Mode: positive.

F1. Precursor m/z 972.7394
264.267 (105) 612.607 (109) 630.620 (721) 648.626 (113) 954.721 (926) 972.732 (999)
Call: Fragment formulas: 954.721 C54H100NO12+, 630.620 C42H80NO2+, 612.607 C42H78NO+, 264.267 C18H34N+. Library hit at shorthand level: Hex2Cer 18:1;O2/24:1 | C54H101NO13 | [M+H]+. Class: dihexosylceramide. Retention 460 s.

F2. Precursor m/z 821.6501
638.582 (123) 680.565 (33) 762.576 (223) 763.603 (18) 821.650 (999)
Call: C46H91N2NaO6P+; most likely C46H91N2O6P as [M+Na]+. No structure assigned. Class: Sphingolipids. Retention 447 s.

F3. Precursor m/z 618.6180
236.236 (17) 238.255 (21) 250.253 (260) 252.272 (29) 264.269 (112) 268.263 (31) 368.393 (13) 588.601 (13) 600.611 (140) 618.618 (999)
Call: Assigned ions: 600.611 C41H78NO+, 268.263 C17H34NO+, 264.269 C18H34N+, 250.253 C17H32N+, 236.236 C16H30N+. Cer 41:1;O2, C41H81NO3, [M+H-H2O]+; ceramide by its class-specific fragments. Retention 523 s.

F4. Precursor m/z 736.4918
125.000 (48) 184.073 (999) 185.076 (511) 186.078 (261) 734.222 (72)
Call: Formula only (level 4): ion C41H71NO8P+; adduct uncertain. Retention 393 s.

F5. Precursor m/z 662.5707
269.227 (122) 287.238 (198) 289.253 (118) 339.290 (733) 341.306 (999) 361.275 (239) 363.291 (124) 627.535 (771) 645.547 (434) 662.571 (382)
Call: DG 38:4, C41H72O5, [M+NH4]+; diacylglycerol by its class-specific fragments. Only the total of carbons and double bonds is known. Retention 482 s.

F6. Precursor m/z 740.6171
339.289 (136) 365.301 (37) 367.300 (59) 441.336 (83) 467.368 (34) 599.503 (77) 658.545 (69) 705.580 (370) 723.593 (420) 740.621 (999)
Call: Lipid: DG 18:1_26:6 (C47H78O5, [M+NH4]+). Retention 496 s.

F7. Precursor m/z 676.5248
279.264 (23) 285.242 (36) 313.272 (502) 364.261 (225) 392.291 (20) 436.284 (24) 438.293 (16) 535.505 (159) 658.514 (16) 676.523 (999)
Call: Peaks explained: 364.261 C18H39NO4P+, 313.272 C19H37O3+, 285.242 C17H33O3+. C37H74NO7P, [M+H]+: PE O-32:1 or an isomer (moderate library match). (ether phosphatidylethanolamine). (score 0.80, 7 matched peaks). Retention 424 s.

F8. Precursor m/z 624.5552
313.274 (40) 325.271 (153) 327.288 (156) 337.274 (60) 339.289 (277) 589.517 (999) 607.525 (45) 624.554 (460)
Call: Fragments are those of a diacylglycerol. Mass fits DG 35:2, C38H70O5, as [M+NH4]+. Retention 477 s.

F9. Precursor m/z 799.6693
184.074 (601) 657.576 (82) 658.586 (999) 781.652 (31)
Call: sphingomyelin; SM 41:2;O2; C46H91N2O6P; [M+H]+. Sum composition; the individual chains are not resolved. Retention 453 s.

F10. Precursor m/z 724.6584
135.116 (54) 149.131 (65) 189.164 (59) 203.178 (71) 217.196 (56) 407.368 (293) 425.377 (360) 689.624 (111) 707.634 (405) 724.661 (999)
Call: Peaks explained: 707.634 C48H83O3+, 425.377 C30H49O+. C48H86NO3+; most likely C48H82O3 as [M+NH4]+. No structure assigned. Retention 551 s.

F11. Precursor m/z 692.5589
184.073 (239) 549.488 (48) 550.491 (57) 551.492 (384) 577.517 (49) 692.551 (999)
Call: ether phosphatidylcholine; PC O-30:0; C38H78NO7P; [M+H]+. Retention 377 s.

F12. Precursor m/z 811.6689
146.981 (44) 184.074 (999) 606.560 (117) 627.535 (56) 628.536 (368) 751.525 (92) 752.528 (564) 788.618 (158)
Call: Lipid SM 42:3;O2 (C47H91N2O6P, [M+H]+); chains and positions are not fixed. Retention 429 s.

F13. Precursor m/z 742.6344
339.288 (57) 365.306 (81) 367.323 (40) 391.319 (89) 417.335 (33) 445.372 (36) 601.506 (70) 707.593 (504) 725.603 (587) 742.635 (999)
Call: Tentative composition C47H84NO5+. Retention 516 s.

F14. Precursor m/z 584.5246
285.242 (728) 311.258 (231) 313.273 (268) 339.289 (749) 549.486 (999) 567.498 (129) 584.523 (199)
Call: Level 3: DG 32:1 | C35H66O5 | [M+NH4]+. Retention 444 s.

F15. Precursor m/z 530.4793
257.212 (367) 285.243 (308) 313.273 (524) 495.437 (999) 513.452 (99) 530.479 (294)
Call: Fragments: 495.437 C31H59O4+, 313.273 C19H37O3+, 285.243 C17H33O3+, 257.212 C15H29O3+. [M+NH4]+ of DG 28:0, C31H60O5 (rule-based lipid annotation). Sum composition; the individual chains are not resolved. Retention 405 s.

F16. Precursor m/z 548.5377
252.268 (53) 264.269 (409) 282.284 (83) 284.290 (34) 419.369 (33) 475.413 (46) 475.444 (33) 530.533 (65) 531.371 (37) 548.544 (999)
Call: Cer 18:1;O2/18:0, C36H71NO3, [M+H-H2O]+; ceramide by its class-specific fragments. Retention 528 s.

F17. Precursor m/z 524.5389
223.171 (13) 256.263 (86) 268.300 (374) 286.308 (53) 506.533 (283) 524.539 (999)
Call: C34H70NO2+; most likely C34H69NO2 as [M+H]+. No structure assigned. Retention 448 s.
Structure candidates for C34H69NO2 [M+H]+, most likely first: N-[(2S,3R)-3-hydroxyoctadecan-2-yl]hexadecanamide, CCCCCCCCCCCCCCCC(=O)NC(C)C(O)CCCCCCCCCCCCCCC: 30% | none of these: 70%

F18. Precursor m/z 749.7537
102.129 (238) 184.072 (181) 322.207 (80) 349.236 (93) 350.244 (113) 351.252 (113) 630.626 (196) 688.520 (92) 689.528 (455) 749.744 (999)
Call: No annotation. Retention 511 s.

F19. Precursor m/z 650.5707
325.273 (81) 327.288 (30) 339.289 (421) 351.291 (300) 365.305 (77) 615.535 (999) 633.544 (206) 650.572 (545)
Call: Lipid: DG 18:1_19:2 (C40H72O5, [M+NH4]+). Retention 477 s.

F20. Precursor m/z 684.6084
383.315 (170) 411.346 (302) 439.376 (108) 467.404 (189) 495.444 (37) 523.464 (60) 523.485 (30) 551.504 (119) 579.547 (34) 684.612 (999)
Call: Peaks explained: 551.504 C35H67O4+, 439.376 C27H51O4+, 411.346 C25H47O4+, 383.315 C23H43O4+. C41H82NO6+; most likely C41H78O6 as [M+NH4]+. No structure assigned. Retention 549 s.

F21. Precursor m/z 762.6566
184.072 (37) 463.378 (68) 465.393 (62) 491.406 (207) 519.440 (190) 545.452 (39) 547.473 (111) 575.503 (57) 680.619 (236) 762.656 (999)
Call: Ion formula C47H88NO6+; adduct and structure open. Class: Glycerolipids. Retention 556 s.

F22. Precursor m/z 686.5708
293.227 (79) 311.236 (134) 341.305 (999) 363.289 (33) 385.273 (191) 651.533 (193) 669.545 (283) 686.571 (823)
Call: Peaks explained: 669.545 C43H73O5+, 651.533 C43H71O4+, 385.273 C25H37O3+, 341.305 C21H41O3+. Lipid: DG 18:0_22:6 (C43H72O5, [M+NH4]+). Retention 478 s.

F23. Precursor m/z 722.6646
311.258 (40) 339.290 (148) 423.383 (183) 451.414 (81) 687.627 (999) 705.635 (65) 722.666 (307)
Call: Main product ions: 705.635 C45H85O5+, 687.627 C45H83O4+, 451.414 C29H55O3+, 423.383 C27H51O3+, 339.290 C21H39O3+. C45H88NO5+; most likely C45H84O5 as [M+NH4]+. No structure assigned. Class: Glycerolipids. Retention 560 s.

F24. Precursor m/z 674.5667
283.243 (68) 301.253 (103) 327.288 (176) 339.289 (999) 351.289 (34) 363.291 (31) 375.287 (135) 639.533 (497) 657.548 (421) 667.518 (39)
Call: Fragments: 657.548 C42H73O5+, 639.533 C42H71O4+, 339.289 C21H39O3+. C42H76NO5+; most likely C42H72O5 as [M+NH4]+. No structure assigned. Class: Glycerolipids. Retention 478 s.

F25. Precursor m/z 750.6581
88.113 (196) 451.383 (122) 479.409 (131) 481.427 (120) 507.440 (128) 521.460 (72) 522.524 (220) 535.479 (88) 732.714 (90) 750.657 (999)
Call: Main product ions: 522.524 C34H68NO2+, 507.440 C32H59O4+, 481.427 C30H57O4+, 479.409 C30H55O4+. Ion formula C46H88NO6+; adduct and structure open. Class: Glycerolipids. Retention 566 s.

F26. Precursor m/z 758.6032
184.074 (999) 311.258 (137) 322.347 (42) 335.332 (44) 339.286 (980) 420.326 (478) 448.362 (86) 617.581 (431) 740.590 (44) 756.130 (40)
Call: Ion formula C43H85NO7P+; adduct and structure open. Class: Glycerophospholipids. Retention 493 s.

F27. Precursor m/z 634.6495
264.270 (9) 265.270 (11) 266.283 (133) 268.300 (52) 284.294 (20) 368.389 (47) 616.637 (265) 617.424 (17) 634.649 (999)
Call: Fragment formulas: 616.637 C42H82NO+, 268.300 C18H38N+, 266.283 C18H36N+. Ion formula C42H84NO2+; adduct and structure open. Retention 538 s.

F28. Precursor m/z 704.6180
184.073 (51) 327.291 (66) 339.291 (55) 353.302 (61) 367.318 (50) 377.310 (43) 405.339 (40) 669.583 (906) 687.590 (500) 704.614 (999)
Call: Main product ions: 687.590 C44H79O5+, 669.583 C44H77O4+, 339.291 C21H39O3+. C44H82NO5+; most likely C44H78O5 as [M+NH4]+. No structure assigned. Class: Glycerolipids. Retention 513 s.

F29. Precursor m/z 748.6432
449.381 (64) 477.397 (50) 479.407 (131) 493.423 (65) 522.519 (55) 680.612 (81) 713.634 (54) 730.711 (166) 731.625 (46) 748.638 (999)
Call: Fragment formulas: 493.423 C31H57O4+, 479.407 C30H55O4+, 477.397 C30H53O4+, 449.381 C25H53O6+. The ion is best explained as C46H86NO6+. Retention 554 s.

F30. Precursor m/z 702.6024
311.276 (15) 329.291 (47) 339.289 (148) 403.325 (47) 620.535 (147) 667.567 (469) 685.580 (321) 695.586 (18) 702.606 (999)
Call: Assigned ions: 685.580 C44H77O5+, 667.567 C44H75O4+, 339.289 C21H39O3+. Tentative composition C44H80NO5+. Retention 500 s.

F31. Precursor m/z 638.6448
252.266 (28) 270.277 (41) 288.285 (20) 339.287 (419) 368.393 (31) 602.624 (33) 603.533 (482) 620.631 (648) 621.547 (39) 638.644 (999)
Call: C41H84NO3+; most likely C41H83NO3 as [M+H]+. No structure assigned. Class: Sphingolipids. Retention 533 s.

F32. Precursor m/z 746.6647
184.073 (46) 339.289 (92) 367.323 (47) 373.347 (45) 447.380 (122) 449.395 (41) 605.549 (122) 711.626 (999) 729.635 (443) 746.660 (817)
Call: Assigned ions: 729.635 C47H85O5+, 711.626 C47H83O4+. C47H88NO5+; most likely C47H84O5 as [M+NH4]+. No structure assigned. Class: Glycerolipids. Retention 547 s.

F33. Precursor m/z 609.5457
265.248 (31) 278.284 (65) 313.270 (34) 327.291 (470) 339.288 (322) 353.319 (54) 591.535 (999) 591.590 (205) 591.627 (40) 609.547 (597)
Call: C38H73O5+; most likely C38H72O5 as [M+H]+. No structure assigned. Class: Glycerolipids. Retention 490 s.

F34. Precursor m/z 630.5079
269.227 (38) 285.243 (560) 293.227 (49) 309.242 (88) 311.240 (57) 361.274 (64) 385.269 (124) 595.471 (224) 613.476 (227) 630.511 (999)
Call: Tentative composition C39H68NO5+. Retention 413 s.

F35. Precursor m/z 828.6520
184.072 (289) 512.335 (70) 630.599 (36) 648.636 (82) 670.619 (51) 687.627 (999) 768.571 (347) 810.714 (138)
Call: Ion formula C47H91NO8P+; adduct and structure open. Class: Glycerophospholipids. Retention 506 s.

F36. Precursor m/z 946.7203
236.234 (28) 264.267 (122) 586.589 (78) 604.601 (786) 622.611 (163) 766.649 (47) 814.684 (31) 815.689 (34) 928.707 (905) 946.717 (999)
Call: C52H100NO13+; most likely C52H99NO13 as [M+H]+. No structure assigned. Class: Sphingolipids. Retention 460 s.

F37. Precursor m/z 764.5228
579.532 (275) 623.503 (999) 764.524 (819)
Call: Ion formula C43H75NO8P+; adduct and structure open. Class: Glycerophospholipids. Retention 378 s.

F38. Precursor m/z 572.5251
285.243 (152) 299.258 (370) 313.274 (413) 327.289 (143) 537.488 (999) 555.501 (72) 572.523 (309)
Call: Fragments are those of a diacylglycerol. Mass fits DG 31:0, C34H66O5, as [M+NH4]+. Retention 454 s.

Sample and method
Organism: Homo sapiens
Method: positive mode QTOF
Dose: 200 uM
Material: cells
Genotype: TM6SF2 E167K overexpression
Time: 24 hours
Strain: HuH-7_Lok
Medium: delipidated serum DMEM
Treatment: BSA-oleic acid
Study: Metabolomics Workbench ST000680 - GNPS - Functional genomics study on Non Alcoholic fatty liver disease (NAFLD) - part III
